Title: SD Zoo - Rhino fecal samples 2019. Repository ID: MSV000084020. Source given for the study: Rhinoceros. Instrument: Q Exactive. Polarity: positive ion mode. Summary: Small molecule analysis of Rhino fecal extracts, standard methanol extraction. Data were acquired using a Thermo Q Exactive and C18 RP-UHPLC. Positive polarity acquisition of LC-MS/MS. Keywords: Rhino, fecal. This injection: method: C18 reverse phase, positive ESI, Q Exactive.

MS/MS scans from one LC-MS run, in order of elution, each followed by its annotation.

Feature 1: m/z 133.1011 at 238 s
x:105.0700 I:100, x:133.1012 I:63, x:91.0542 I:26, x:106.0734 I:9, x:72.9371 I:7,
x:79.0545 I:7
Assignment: Composition C10H13+; not identified further. Confidence 1.00.

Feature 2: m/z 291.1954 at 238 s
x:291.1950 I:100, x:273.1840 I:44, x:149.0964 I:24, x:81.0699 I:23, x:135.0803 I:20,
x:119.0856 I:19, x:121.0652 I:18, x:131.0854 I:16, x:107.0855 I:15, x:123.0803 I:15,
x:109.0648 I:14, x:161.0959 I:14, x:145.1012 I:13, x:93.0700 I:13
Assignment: Level 3: related to FA 18:4;O, with -H2 (-2.0157 Da). Ion C18H27O3+, neutral C18H26O3. Probably two fewer hydrogens (one more ring or double bond); the site is not known. The scaffold is a hypothesis.

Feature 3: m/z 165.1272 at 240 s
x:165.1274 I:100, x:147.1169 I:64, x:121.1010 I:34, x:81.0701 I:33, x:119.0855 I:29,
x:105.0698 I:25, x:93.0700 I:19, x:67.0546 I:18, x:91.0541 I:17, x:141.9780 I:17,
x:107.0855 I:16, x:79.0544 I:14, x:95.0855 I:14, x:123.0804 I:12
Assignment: Composition C11H17O+; not identified further. Likely class: Organooxygen compounds. Confidence 1.00.

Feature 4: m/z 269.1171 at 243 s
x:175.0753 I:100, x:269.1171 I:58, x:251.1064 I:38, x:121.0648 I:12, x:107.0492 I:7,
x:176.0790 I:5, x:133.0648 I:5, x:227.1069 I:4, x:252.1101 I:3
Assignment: Composition C17H17O3+; not identified further. Confidence 1.00.

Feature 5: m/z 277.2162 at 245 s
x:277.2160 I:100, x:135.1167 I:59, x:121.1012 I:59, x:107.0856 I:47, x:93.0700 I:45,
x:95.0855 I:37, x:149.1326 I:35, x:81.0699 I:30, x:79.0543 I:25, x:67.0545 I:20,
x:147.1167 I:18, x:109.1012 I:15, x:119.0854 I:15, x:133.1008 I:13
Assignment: Composition C18H29O2+; not identified further. Confidence 1.00.

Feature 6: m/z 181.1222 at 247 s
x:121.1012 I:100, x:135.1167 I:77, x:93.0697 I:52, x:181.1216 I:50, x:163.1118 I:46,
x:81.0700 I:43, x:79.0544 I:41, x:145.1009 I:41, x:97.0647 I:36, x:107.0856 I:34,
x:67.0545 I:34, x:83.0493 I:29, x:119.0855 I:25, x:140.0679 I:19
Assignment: C11H17O2+; most likely C11H16O2 as [M+H]+. No structure assigned. Confidence 0.85.

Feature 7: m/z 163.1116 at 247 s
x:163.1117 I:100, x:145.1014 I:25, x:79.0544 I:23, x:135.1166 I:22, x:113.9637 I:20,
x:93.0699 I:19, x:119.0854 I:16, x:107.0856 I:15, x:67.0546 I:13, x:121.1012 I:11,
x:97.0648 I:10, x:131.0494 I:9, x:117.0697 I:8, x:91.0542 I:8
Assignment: Composition C11H15O+; not identified further. Confidence 1.00.

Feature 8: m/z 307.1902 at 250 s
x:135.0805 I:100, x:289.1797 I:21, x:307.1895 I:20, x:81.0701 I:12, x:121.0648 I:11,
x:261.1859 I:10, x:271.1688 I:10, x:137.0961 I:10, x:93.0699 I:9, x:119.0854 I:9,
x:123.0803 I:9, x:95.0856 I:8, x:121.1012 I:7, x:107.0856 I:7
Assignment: Composition C18H27O4+; not identified further. Confidence 0.99.

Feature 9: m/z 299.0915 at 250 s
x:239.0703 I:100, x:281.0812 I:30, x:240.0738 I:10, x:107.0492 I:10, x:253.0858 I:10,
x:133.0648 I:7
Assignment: Composition C17H15O5+; not identified further. Confidence 1.00.

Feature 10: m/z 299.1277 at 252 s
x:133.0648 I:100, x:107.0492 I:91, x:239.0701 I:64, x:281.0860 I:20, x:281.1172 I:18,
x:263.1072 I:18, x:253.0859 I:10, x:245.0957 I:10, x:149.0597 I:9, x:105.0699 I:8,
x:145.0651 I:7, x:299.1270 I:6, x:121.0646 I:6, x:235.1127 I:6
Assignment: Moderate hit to Enterolactone, O=C1OCC(Cc2cccc(O)c2)C1Cc1cccc(O)c1; C18H18O4 as [M+H]+. The formula is firmer than the structure. Belongs to Furanoid lignans.

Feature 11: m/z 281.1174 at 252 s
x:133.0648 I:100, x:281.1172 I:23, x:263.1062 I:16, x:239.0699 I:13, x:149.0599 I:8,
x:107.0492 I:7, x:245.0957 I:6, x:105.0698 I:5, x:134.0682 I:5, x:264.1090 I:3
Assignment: Composition C18H17O3+; not identified further. Likely class: Furanoid lignans. Confidence 0.98.

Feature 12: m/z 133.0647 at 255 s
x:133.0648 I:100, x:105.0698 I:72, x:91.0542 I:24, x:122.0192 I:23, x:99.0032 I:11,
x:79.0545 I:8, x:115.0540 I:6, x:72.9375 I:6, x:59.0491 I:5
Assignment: Composition C9H9O+; not identified further. Confidence 1.00.

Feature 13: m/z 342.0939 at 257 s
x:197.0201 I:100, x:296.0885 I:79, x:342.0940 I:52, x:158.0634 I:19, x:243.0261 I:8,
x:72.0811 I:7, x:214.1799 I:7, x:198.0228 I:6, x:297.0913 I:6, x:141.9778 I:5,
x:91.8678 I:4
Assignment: C14H20N3O3S2+; most likely C14H19N3O3S2 as [M+H]+. No structure assigned. Likely class: Carboxylic acids and derivatives. Confidence 0.97.
Chance of each structure for C14H19N3O3S2 [M+H]+: CCc1nc(C2=NC(C(=O)NC(C(=O)O)C(C)C)CS2)cs1 (in silico) (0.11); not listed (0.89)

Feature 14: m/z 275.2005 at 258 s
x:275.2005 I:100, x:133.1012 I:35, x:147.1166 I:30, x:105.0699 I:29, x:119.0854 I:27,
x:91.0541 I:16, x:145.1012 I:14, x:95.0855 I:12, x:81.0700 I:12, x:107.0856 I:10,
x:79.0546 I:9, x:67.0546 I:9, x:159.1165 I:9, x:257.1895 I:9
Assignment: Composition C18H27O2+; not identified further. Likely class: Fatty Acyls. Confidence 1.00.

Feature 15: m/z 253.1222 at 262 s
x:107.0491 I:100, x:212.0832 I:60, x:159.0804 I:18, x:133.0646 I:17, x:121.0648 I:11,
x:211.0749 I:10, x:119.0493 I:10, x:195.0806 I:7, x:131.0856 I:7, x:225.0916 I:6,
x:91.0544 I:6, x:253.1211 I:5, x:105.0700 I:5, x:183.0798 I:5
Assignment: Composition C17H17O2+; not identified further. Confidence 1.00.

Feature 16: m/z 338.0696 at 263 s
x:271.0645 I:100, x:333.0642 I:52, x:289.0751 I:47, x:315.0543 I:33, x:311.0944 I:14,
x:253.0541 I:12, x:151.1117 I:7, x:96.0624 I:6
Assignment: No confident match or formula.

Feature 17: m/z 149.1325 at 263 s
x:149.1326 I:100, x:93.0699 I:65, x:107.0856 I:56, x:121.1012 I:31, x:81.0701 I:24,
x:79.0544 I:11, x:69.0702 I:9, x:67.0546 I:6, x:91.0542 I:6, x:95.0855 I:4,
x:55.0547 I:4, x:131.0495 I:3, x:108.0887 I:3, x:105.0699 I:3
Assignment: Composition C11H17+; not identified further. Confidence 1.00.

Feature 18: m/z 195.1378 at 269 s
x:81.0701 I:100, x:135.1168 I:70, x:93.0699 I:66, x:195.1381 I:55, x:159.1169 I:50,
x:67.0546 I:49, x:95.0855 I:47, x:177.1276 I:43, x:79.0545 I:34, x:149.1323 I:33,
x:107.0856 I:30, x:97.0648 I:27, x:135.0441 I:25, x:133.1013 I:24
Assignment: Composition C12H19O2+; not identified further. Confidence 1.00.

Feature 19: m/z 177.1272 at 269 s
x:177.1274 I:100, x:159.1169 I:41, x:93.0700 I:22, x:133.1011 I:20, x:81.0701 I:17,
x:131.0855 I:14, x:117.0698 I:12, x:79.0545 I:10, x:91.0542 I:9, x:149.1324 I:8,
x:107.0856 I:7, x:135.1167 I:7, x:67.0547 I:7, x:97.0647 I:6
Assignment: Composition C12H17O+; not identified further. Confidence 1.00.

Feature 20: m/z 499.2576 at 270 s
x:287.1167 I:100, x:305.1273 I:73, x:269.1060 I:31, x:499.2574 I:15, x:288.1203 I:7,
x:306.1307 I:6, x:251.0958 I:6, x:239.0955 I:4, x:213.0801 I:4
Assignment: No annotation.
